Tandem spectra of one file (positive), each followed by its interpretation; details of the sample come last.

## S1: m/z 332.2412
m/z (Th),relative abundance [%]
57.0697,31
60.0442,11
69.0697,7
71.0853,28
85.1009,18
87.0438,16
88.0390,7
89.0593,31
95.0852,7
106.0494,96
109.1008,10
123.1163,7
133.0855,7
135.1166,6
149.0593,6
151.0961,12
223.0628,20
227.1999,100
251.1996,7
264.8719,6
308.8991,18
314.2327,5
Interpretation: Ion C17H34NO5+, likely [M+H]+ of C17H33NO5; structure open. Estimated probability 0.96. RT 24.2 min.
Peak formulas, by exact mass: 57.0697 = C4H9+; 60.0442 = C2H6NO+; 69.0697 = C5H9+; 71.0853 = C5H11+; 85.1009 = C6H13+; 87.0438 = C4H7O2+; 88.0390 = C3H6NO2+; 95.0852 = C7H11+; 106.0494 = C3H8NO3+; 109.1008 = C8H13+; 123.1163 = C9H15+; 135.1166 = C10H15+ (C7H19NO5 lost); 149.0593 = C9H9O2+ (C8H25NO3 lost); 151.0961 = C6H15O4+ (C11H19NO lost); 227.1999 = C14H27O2+ (C3H7NO3 lost); 251.1996 = C16H27O2+ (CH7NO3 lost)

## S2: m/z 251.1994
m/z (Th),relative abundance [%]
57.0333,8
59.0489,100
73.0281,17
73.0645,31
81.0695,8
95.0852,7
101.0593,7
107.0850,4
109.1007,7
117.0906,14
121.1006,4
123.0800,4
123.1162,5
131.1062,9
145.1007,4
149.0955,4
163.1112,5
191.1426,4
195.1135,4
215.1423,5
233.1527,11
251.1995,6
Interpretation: Ion formula C16H27O2+; adduct and structure open. Estimated probability 0.99. RT 23.9 min.
Peak formulas, by exact mass: 57.0333 = C3H5O+ (C13H22O lost); 59.0489 = C3H7O+ (C13H20O lost); 73.0281 = C3H5O2+ (C13H22 lost); 73.0645 = C4H9O+ (C12H18O lost); 81.0695 = C6H9+ (C10H18O2 lost); 95.0852 = C7H11+ (C9H16O2 lost); 101.0593 = C5H9O2+ (C11H18 lost); 109.1007 = C8H13+ (C8H14O2 lost); 117.0906 = C6H13O2+ (C10H14 lost); 121.1006 = C9H13+ (C7H14O2 lost); 123.0800 = C8H11O+ (C8H16O lost); 123.1162 = C9H15+ (C7H12O2 lost); 131.1062 = C7H15O2+ (C9H12 lost); 149.0955 = C10H13O+ (C6H14O lost); 163.1112 = C11H15O+ (C5H12O lost); 251.1995 = C16H27O2+ precursor

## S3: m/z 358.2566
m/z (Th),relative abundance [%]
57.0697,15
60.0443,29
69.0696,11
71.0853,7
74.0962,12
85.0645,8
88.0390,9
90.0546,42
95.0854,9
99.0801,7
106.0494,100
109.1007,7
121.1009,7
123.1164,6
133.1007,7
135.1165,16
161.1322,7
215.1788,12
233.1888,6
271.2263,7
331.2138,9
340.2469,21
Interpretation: Ion C19H36NO5+, likely [M+H]+ of C19H35NO5; structure open. Estimated probability 0.99. RT 20.7 min.
Peak formulas, by exact mass: 57.0697 = C4H9+; 60.0443 = C2H6NO+; 69.0696 = C5H9+; 71.0853 = C5H11+; 74.0962 = C4H12N+; 85.0645 = C5H9O+; 88.0390 = C3H6NO2+; 90.0546 = C3H8NO2+; 95.0854 = C7H11+; 99.0801 = C6H11O+; 106.0494 = C3H8NO3+; 109.1007 = C8H13+; 121.1009 = C9H13+; 123.1164 = C9H15+; 133.1007 = C10H13+; 135.1165 = C10H15+; 161.1322 = C12H17+ (C7H19NO5 lost); 215.1788 = C16H23+ (C3H13NO5 lost); 233.1888 = C16H25O+ (C3H11NO4 lost); 271.2263 = C16H31O3+ (C3H5NO2 lost); 340.2469 = C19H34NO4+ (H2O lost)

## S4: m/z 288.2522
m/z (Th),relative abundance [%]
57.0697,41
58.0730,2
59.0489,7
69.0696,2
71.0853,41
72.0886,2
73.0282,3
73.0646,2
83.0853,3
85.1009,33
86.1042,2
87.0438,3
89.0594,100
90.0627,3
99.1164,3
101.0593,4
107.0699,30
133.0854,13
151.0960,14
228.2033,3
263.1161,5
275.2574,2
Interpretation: Ion formula C16H34NO3+; adduct and structure open. Estimated probability 0.98. RT 24.8 min.
Peak formulas, by exact mass: 57.0697 = C4H9+; 59.0489 = C3H7O+; 71.0853 = C5H11+; 85.1009 = C6H13+; 107.0699 = C4H11O3+ (C12H23N lost)

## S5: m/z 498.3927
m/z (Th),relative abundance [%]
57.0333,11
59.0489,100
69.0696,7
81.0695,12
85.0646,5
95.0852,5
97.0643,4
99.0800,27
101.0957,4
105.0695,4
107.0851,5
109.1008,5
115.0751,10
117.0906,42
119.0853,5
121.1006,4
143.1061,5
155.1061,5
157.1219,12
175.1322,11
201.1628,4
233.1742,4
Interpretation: Formula only (level 4): ion C32H52NO3+; adduct uncertain. RT 22.7 min.
Peak formulas, by exact mass: 57.0333 = C3H5O+; 59.0489 = C3H7O+; 69.0696 = C5H9+; 81.0695 = C6H9+; 85.0646 = C5H9O+; 95.0852 = C7H11+; 97.0643 = C6H9O+; 99.0800 = C6H11O+; 105.0695 = C8H9+; 107.0851 = C8H11+; 109.1008 = C8H13+; 115.0751 = C6H11O2+; 117.0906 = C6H13O2+; 119.0853 = C9H11+; 143.1061 = C8H15O2+; 155.1061 = C9H15O2+; 157.1219 = C9H17O2+; 175.1322 = C9H19O3+

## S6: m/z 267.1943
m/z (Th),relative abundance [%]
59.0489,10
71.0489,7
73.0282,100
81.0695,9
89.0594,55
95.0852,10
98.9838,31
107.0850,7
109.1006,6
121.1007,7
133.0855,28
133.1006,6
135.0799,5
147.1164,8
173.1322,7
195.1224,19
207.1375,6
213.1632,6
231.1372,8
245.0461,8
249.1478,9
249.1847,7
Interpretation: Ion C16H27O3+, likely [M+H]+ of C16H26O3; structure open. Estimated probability 0.95. RT 23.4 min.
Peak formulas, by exact mass: 59.0489 = C3H7O+; 71.0489 = C4H7O+ (C12H20O2 lost); 73.0282 = C3H5O2+ (C13H22O lost); 81.0695 = C6H9+ (C10H18O3 lost); 95.0852 = C7H11+ (C9H16O3 lost); 107.0850 = C8H11+ (C8H16O3 lost); 109.1006 = C8H13+ (C8H14O3 lost); 121.1007 = C9H13+ (C7H14O3 lost); 133.1006 = C10H13+ (C6H14O3 lost); 135.0799 = C9H11O+ (C7H16O2 lost); 147.1164 = C11H15+ (C5H12O3 lost); 173.1322 = C13H17+ (C3H10O3 lost); 207.1375 = C13H19O2+ (C3H8O lost); 213.1632 = C16H21+ (3 H2O lost); 249.1847 = C16H25O2+ (H2O lost)

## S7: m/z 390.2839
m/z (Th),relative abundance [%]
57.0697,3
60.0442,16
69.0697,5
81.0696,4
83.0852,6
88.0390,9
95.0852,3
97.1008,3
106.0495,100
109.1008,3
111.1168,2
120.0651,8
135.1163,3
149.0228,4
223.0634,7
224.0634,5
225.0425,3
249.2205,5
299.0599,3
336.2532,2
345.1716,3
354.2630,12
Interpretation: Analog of 3-hydroxyhexadecanoyl serine (CCCCCCCCCCCCCC(O)CC(=O)NC(CO)C(=O)O); mass difference +30.0106, +CH2O. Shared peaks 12, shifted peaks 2. Likely C20H39NO6, observed as [M+H]+. The formula is firmer than the structure. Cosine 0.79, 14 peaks. RT 22.6 min.
Peak formulas, by exact mass: 57.0697 = C4H9+; 60.0442 = C2H6NO+; 69.0697 = C5H9+; 81.0696 = C6H9+; 83.0852 = C6H11+; 88.0390 = C3H6NO2+; 95.0852 = C7H11+; 97.1008 = C7H13+; 106.0495 = C3H8NO3+; 109.1008 = C8H13+; 111.1168 = C8H15+; 135.1163 = C10H15+; 249.2205 = C17H29O+ (C3H11NO5 lost); 354.2630 = C20H36NO4+ (2 H2O lost)

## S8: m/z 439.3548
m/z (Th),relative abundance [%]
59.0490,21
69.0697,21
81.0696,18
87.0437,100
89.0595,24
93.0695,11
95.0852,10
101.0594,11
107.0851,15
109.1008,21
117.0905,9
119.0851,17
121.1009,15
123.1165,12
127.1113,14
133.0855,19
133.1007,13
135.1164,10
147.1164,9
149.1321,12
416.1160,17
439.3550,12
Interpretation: Ion formula C30H47O2+; adduct and structure open. Estimated probability 1.00. RT 21.4 min.
Peak formulas, by exact mass: 59.0490 = C3H7O+; 69.0697 = C5H9+; 81.0696 = C6H9+; 87.0437 = C4H7O2+; 93.0695 = C7H9+; 95.0852 = C7H11+; 101.0594 = C5H9O2+; 107.0851 = C8H11+; 109.1008 = C8H13+; 117.0905 = C6H13O2+; 119.0851 = C9H11+; 121.1009 = C9H13+; 123.1165 = C9H15+; 127.1113 = C8H15O+; 133.1007 = C10H13+; 135.1164 = C10H15+; 147.1164 = C11H15+; 149.1321 = C11H17+; 439.3550 = C30H47O2+ precursor

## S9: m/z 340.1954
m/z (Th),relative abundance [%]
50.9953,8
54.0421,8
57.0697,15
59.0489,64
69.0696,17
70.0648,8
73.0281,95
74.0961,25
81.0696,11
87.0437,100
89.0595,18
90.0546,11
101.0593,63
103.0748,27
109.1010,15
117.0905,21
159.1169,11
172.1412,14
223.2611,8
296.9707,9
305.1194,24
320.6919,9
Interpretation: Ion formula C14H30NO8+; adduct and structure open. Estimated probability 0.97. RT 22.8 min.
Peak formulas, by exact mass: 57.0697 = C4H9+; 59.0489 = C3H7O+; 69.0696 = C5H9+; 73.0281 = C3H5O2+; 81.0696 = C6H9+; 87.0437 = C4H7O2+; 89.0595 = C4H9O2+; 101.0593 = C5H9O2+; 103.0748 = C5H11O2+; 109.1010 = C8H13+; 117.0905 = C6H13O2+; 159.1169 = C12H15+ (C2H15NO8 lost)

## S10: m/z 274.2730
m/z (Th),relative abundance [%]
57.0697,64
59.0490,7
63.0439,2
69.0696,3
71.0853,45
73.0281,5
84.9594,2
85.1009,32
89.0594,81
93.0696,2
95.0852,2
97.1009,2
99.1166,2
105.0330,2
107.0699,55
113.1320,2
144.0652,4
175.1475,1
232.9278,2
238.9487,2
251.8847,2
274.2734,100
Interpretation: Ion formula C16H36NO2+; adduct and structure open. Estimated probability 1.00. RT 25.4 min.
Peak formulas, by exact mass: 57.0697 = C4H9+; 59.0490 = C3H7O+; 71.0853 = C5H11+; 73.0281 = C3H5O2+; 85.1009 = C6H13+ (C10H23NO2 lost); 274.2734 = C16H36NO2+ precursor

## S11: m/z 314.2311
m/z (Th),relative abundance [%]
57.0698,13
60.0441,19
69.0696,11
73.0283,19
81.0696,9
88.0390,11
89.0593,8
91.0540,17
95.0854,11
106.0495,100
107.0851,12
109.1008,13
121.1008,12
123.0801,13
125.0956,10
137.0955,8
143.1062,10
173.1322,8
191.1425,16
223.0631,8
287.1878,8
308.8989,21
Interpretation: Ion formula C17H32NO4+; adduct and structure open. Estimated probability 1.00. RT 24.3 min.
Peak formulas, by exact mass: 57.0698 = C4H9+; 60.0441 = C2H6NO+; 69.0696 = C5H9+; 73.0283 = C3H5O2+; 81.0696 = C6H9+; 88.0390 = C3H6NO2+; 91.0540 = C7H7+; 95.0854 = C7H11+; 106.0495 = C3H8NO3+; 107.0851 = C8H11+; 109.1008 = C8H13+; 121.1008 = C9H13+ (C8H19NO4 lost); 123.0801 = C8H11O+ (C9H21NO3 lost); 125.0956 = C8H13O+ (C9H19NO3 lost); 137.0955 = C9H13O+ (C8H19NO3 lost); 143.1062 = C8H15O2+ (C9H17NO2 lost)

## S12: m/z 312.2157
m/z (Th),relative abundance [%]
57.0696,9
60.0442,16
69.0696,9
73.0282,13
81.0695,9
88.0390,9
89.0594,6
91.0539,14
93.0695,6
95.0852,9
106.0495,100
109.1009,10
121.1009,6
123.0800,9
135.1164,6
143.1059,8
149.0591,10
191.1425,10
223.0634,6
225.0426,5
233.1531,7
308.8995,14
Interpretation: Ion C17H30NO4+, likely [M+H]+ of C17H29NO4; structure open. Estimated probability 0.96. RT 24.3 min.
Peak formulas, by exact mass: 57.0696 = C4H9+; 60.0442 = C2H6NO+; 69.0696 = C5H9+; 73.0282 = C3H5O2+; 81.0695 = C6H9+; 88.0390 = C3H6NO2+; 91.0539 = C7H7+; 93.0695 = C7H9+; 95.0852 = C7H11+; 106.0495 = C3H8NO3+; 109.1009 = C8H13+; 121.1009 = C9H13+ (C8H17NO4 lost); 123.0800 = C8H11O+ (C9H19NO3 lost); 135.1164 = C10H15+ (C7H15NO4 lost); 143.1059 = C8H15O2+ (C9H15NO2 lost); 149.0591 = C9H9O2+ (C8H21NO2 lost); 191.1425 = C13H19O+ (C4H11NO3 lost); 233.1531 = C15H21O2+ (C2H9NO2 lost)

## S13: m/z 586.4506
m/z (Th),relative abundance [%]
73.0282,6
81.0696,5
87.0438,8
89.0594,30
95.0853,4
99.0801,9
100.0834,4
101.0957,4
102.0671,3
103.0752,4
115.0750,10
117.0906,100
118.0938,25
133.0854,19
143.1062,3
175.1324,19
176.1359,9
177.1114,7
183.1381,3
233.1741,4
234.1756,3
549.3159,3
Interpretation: Ion C29H64NO10+, likely [M+NH4]+ of C29H60O10; structure open. Estimated probability 0.94. RT 24.3 min.
Peak formulas, by exact mass: 73.0282 = C3H5O2+; 81.0696 = C6H9+; 87.0438 = C4H7O2+; 89.0594 = C4H9O2+; 95.0853 = C7H11+; 99.0801 = C6H11O+; 101.0957 = C6H13O+; 115.0750 = C6H11O2+; 117.0906 = C6H13O2+; 133.0854 = C6H13O3+; 175.1324 = C9H19O3+; 177.1114 = C8H17O4+

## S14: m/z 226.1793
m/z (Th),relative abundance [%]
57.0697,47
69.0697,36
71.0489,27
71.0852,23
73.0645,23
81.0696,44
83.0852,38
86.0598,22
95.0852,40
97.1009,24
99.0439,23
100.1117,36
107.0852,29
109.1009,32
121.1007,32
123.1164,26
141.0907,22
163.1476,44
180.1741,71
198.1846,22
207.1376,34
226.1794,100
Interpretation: Ion formula C13H24NO2+; adduct and structure open. Estimated probability 1.00. RT 21.9 min.
Peak formulas, by exact mass: 57.0697 = C4H9+ (C9H15NO2 lost); 69.0697 = C5H9+ (C8H15NO2 lost); 71.0489 = C4H7O+ (C9H17NO lost); 71.0852 = C5H11+ (C8H13NO2 lost); 73.0645 = C4H9O+ (C9H15NO lost); 81.0696 = C6H9+ (C7H15NO2 lost); 83.0852 = C6H11+ (C7H13NO2 lost); 86.0598 = C4H8NO+ (C9H16O lost); 95.0852 = C7H11+ (C6H13NO2 lost); 97.1009 = C7H13+ (C6H11NO2 lost); 99.0439 = C5H7O2+ (C8H17N lost); 100.1117 = C6H14N+ (C7H10O2 lost); 107.0852 = C8H11+ (C5H13NO2 lost); 109.1009 = C8H13+ (C5H11NO2 lost); 121.1007 = C9H13+ (C4H11NO2 lost); 123.1164 = C9H15+ (C4H9NO2 lost); 141.0907 = C8H13O2+ (C5H11N lost); 163.1476 = C12H19+ (CH5NO2 lost); 180.1741 = C12H22N+ (CH2O2 lost); 198.1846 = C12H24NO+ (CO lost); 226.1794 = C13H24NO2+ precursor

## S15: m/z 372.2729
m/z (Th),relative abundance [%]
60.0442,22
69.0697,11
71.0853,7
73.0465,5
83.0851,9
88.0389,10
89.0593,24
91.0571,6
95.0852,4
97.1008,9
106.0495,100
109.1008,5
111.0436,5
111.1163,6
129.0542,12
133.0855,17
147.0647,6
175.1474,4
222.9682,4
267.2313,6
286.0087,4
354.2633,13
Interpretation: Ion C20H38NO5+, likely [M+H]+ of C20H37NO5; structure open. Estimated probability 1.00. RT 23.1 min.
Peak formulas, by exact mass: 60.0442 = C2H6NO+; 69.0697 = C5H9+; 71.0853 = C5H11+; 83.0851 = C6H11+; 88.0389 = C3H6NO2+; 95.0852 = C7H11+; 97.1008 = C7H13+; 106.0495 = C3H8NO3+; 109.1008 = C8H13+; 111.0436 = C6H7O2+; 111.1163 = C8H15+; 129.0542 = C6H9O3+; 147.0647 = C6H11O4+; 175.1474 = C13H19+ (C7H19NO5 lost); 267.2313 = C17H31O2+ (C3H7NO3 lost); 354.2633 = C20H36NO4+ (H2O lost)

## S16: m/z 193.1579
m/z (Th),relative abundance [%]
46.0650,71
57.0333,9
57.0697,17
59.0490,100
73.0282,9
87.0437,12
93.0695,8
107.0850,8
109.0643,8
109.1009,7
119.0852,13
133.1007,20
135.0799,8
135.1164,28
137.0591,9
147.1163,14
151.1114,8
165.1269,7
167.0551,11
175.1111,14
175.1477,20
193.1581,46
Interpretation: Ion formula C13H21O+; adduct and structure open. Estimated probability 1.00. RT 23.1 min.
Peak formulas, by exact mass: 57.0333 = C3H5O+ (C10H16 lost); 57.0697 = C4H9+ (C9H12O lost); 59.0490 = C3H7O+ (C10H14 lost); 93.0695 = C7H9+ (C6H12O lost); 107.0850 = C8H11+ (C5H10O lost); 109.0643 = C7H9O+ (C6H12 lost); 109.1009 = C8H13+ (C5H8O lost); 119.0852 = C9H11+ (C4H10O lost); 133.1007 = C10H13+ (C3H8O lost); 135.0799 = C9H11O+ (C4H10 lost); 135.1164 = C10H15+ (C3H6O lost); 147.1163 = C11H15+ (C2H6O lost); 151.1114 = C10H15O+ (C3H6 lost); 165.1269 = C11H17O+ (C2H4 lost); 175.1477 = C13H19+ (H2O lost); 193.1581 = C13H21O+ precursor

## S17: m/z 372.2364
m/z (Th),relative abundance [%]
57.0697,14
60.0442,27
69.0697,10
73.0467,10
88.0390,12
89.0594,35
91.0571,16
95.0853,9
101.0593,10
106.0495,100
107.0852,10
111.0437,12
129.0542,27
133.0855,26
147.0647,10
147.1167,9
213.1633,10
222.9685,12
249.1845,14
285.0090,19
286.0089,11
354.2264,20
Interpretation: Ion C19H34NO6+, likely [M+H]+ of C19H33NO6; structure open. Estimated probability 0.96. RT 20.7 min.
Peak formulas, by exact mass: 57.0697 = C4H9+; 60.0442 = C2H6NO+; 69.0697 = C5H9+; 88.0390 = C3H6NO2+; 89.0594 = C4H9O2+; 95.0853 = C7H11+; 101.0593 = C5H9O2+; 106.0495 = C3H8NO3+; 107.0852 = C8H11+; 111.0437 = C6H7O2+; 129.0542 = C6H9O3+; 133.0855 = C6H13O3+; 147.0647 = C6H11O4+; 147.1167 = C11H15+; 213.1633 = C16H21+ (C3H13NO6 lost); 249.1845 = C16H25O2+ (C3H9NO4 lost); 354.2264 = C19H32NO5+ (H2O lost)

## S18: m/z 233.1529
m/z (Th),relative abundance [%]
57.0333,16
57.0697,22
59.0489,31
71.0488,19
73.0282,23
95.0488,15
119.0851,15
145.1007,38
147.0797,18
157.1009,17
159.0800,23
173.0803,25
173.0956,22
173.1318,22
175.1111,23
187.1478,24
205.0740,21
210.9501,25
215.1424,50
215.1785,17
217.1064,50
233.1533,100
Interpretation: Ion formula C15H21O2+; adduct and structure open. Estimated probability 1.00. RT 23.7 min.
Peak formulas, by exact mass: 57.0333 = C3H5O+ (C12H16O lost); 57.0697 = C4H9+ (C11H12O2 lost); 59.0489 = C3H7O+ (C12H14O lost); 71.0488 = C4H7O+ (C11H14O lost); 73.0282 = C3H5O2+ (C12H16 lost); 95.0488 = C6H7O+ (C9H14O lost); 119.0851 = C9H11+ (C6H10O2 lost); 145.1007 = C11H13+ (C4H8O2 lost); 147.0797 = C10H11O+ (C5H10O lost); 157.1009 = C12H13+ (C3H8O2 lost); 159.0800 = C11H11O+ (C4H10O lost); 173.0956 = C12H13O+ (C3H8O lost); 173.1318 = C13H17+ (C2H4O2 lost); 175.1111 = C12H15O+ (C3H6O lost); 187.1478 = C14H19+ (CH2O2 lost); 215.1424 = C15H19O+ (H2O lost); 233.1533 = C15H21O2+ precursor

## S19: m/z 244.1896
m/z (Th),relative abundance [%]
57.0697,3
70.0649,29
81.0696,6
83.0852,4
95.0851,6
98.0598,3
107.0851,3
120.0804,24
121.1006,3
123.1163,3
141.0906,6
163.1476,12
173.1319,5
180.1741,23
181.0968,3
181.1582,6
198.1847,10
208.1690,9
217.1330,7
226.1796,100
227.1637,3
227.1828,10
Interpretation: Ion C13H26NO3+, likely [M+H]+ of C13H25NO3; structure open. Estimated probability 0.94. RT 21.9 min.
Peak formulas, by exact mass: 70.0649 = C4H8N+ (C9H18O3 lost); 81.0696 = C6H9+ (C7H17NO3 lost); 95.0851 = C7H11+ (C6H15NO3 lost); 120.0804 = C8H10N+ (C5H16O3 lost); 141.0906 = C8H13O2+ (C5H13NO lost); 163.1476 = C12H19+ (CH7NO3 lost); 173.1319 = C13H17+ (H9NO3 lost); 180.1741 = C12H22N+ (CH2O2 + H2O lost); 181.1582 = C12H21O+ (CH5NO2 lost); 198.1847 = C12H24NO+ (CH2O2 lost); 208.1690 = C13H22NO+ (2 H2O lost); 226.1796 = C13H24NO2+ (H2O lost)
Structure candidates for C13H25NO3 [M+H]+, most likely first: 0.21 13-amino-13-oxotridecanoic acid, NC(=O)CCCCCCCCCCCC(=O)O (in silico); 0.79 not listed

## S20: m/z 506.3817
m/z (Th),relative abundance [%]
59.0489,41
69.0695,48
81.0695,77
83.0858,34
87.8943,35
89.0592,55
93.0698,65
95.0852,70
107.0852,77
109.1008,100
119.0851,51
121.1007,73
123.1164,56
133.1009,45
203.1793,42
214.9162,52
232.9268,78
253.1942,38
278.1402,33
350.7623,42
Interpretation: Ion C30H52NO5+, likely [M+NH4]+ of C30H48O5; structure open. Estimated probability 0.93. RT 22.9 min.
Peak formulas, by exact mass: 59.0489 = C3H7O+; 69.0695 = C5H9+; 81.0695 = C6H9+; 83.0858 = C6H11+; 93.0698 = C7H9+; 95.0852 = C7H11+; 107.0852 = C8H11+; 109.1008 = C8H13+; 119.0851 = C9H11+; 121.1007 = C9H13+; 123.1164 = C9H15+; 133.1009 = C10H13+; 203.1793 = C15H23+; 253.1942 = C19H25+
Structure candidates for C30H48O5 [M+NH4]+, most likely first: 0.39 Orthosphenic acid, CC1C23CCC4C(C)(CCC5(C)C6CC(C)(C(=O)O)CCC6(C)CCC45C)C2CC(O)C1(O)OC3; 0.23 Asiatic Acid, CC1CCC2(C(=O)O)CCC3(C)C(=CCC4C5(C)CC(O)C(O)C(C)(CO)C5CCC43C)C2C1C; 0.06 C=C(CC(=O)OO)C1CCC2C3(C)CCC(C(C)CC=CC(C)(C)OO)C3(C)CCC23CC13CC; 0.03 CC1(C)CCC2(C(=O)O)CCC3(C)C(=CCC4C(C)(CCC(=O)O)C(C(C)(C)O)CCC43C)C2C1; 0.29 not listed

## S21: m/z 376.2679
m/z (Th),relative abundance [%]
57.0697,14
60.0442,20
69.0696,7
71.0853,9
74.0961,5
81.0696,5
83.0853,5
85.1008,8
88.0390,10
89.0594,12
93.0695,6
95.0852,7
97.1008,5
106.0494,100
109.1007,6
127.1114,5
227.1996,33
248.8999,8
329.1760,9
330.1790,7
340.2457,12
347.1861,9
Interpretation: Ion C19H38NO6+, likely [M+H]+ of C19H37NO6; structure open. Estimated probability 0.98. RT 24.2 min.
Peak formulas, by exact mass: 57.0697 = C4H9+; 60.0442 = C2H6NO+; 69.0696 = C5H9+; 71.0853 = C5H11+; 74.0961 = C4H12N+; 81.0696 = C6H9+; 83.0853 = C6H11+; 85.1008 = C6H13+; 88.0390 = C3H6NO2+; 89.0594 = C4H9O2+; 93.0695 = C7H9+; 95.0852 = C7H11+; 97.1008 = C7H13+; 106.0494 = C3H8NO3+; 109.1007 = C8H13+; 127.1114 = C8H15O+; 227.1996 = C14H27O2+ (C5H11NO4 lost)

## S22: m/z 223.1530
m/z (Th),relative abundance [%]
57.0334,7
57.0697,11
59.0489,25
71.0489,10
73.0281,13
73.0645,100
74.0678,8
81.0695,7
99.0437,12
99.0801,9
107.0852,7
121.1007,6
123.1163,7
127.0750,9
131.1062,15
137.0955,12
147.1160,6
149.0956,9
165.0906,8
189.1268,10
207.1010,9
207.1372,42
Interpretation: Ion C10H23O5+, likely [M+H]+ of C10H22O5; structure open. Estimated probability 0.99. RT 21.1 min.
Peak formulas, by exact mass: 57.0334 = C3H5O+ (C7H18O4 lost); 57.0697 = C4H9+ (C6H14O5 lost); 59.0489 = C3H7O+ (C7H16O4 lost); 71.0489 = C4H7O+ (C6H16O4 lost); 73.0281 = C3H5O2+ (C7H18O3 lost); 73.0645 = C4H9O+ (C6H14O4 lost); 81.0695 = C6H9+ (C4H14O5 lost); 99.0437 = C5H7O2+ (C5H16O3 lost); 99.0801 = C6H11O+ (C4H12O4 lost); 107.0852 = C8H11+ (C2H12O5 lost); 121.1007 = C9H13+ (CH10O5 lost); 123.1163 = C9H15+ (CH8O5 lost); 127.0750 = C7H11O2+ (C3H12O3 lost); 131.1062 = C7H15O2+ (C3H8O3 lost); 137.0955 = C9H13O+ (CH10O4 lost)

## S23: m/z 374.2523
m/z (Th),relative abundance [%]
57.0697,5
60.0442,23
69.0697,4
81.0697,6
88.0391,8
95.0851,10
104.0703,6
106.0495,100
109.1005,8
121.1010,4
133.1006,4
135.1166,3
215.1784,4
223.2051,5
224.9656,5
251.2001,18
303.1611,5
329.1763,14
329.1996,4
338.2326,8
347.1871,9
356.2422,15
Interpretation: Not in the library, but it fragments like 3-hydroxyhexadecanoyl serine (CCCCCCCCCCCCCC(O)CC(=O)NC(CO)C(=O)O) offset by +13.9793 = +O -H2. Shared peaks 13, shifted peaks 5. Likely C19H35NO6, observed as [M+H]+. The scaffold is a hypothesis. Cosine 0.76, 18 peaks. RT 25.4 min.
Peak formulas, by exact mass: 57.0697 = C4H9+; 60.0442 = C2H6NO+; 69.0697 = C5H9+; 81.0697 = C6H9+; 88.0391 = C3H6NO2+; 95.0851 = C7H11+; 106.0495 = C3H8NO3+; 109.1005 = C8H13+; 121.1010 = C9H13+; 135.1166 = C10H15+; 251.2001 = C16H27O2+ (C3H9NO4 lost); 356.2422 = C19H34NO5+ (H2O lost)

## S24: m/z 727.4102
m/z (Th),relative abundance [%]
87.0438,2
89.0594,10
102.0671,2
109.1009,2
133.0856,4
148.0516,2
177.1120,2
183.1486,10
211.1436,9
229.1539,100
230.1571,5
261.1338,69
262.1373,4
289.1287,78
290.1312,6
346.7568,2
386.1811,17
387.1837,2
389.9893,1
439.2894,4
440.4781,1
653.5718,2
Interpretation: No confident match or formula. RT 21.8 min.

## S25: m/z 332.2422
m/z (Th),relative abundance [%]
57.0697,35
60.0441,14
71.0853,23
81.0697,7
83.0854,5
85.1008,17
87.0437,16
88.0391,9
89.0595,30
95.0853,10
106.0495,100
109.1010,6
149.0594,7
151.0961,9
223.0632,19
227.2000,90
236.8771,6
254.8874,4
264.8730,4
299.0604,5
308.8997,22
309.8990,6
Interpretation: Ion C17H34NO5+, likely [M+H]+ of C17H33NO5; structure open. Estimated probability 0.95. RT 23.1 min.
Peak formulas, by exact mass: 57.0697 = C4H9+; 60.0441 = C2H6NO+; 71.0853 = C5H11+; 81.0697 = C6H9+; 83.0854 = C6H11+; 85.1008 = C6H13+; 87.0437 = C4H7O2+; 88.0391 = C3H6NO2+; 95.0853 = C7H11+; 106.0495 = C3H8NO3+; 109.1010 = C8H13+; 149.0594 = C9H9O2+ (C8H25NO3 lost); 151.0961 = C6H15O4+ (C11H19NO lost); 227.2000 = C14H27O2+ (C3H7NO3 lost)

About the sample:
Organism or sample type: Archangium primigenium
Instrument: Orbitrap Fusion
Method: Orbitrap Fusion
Study: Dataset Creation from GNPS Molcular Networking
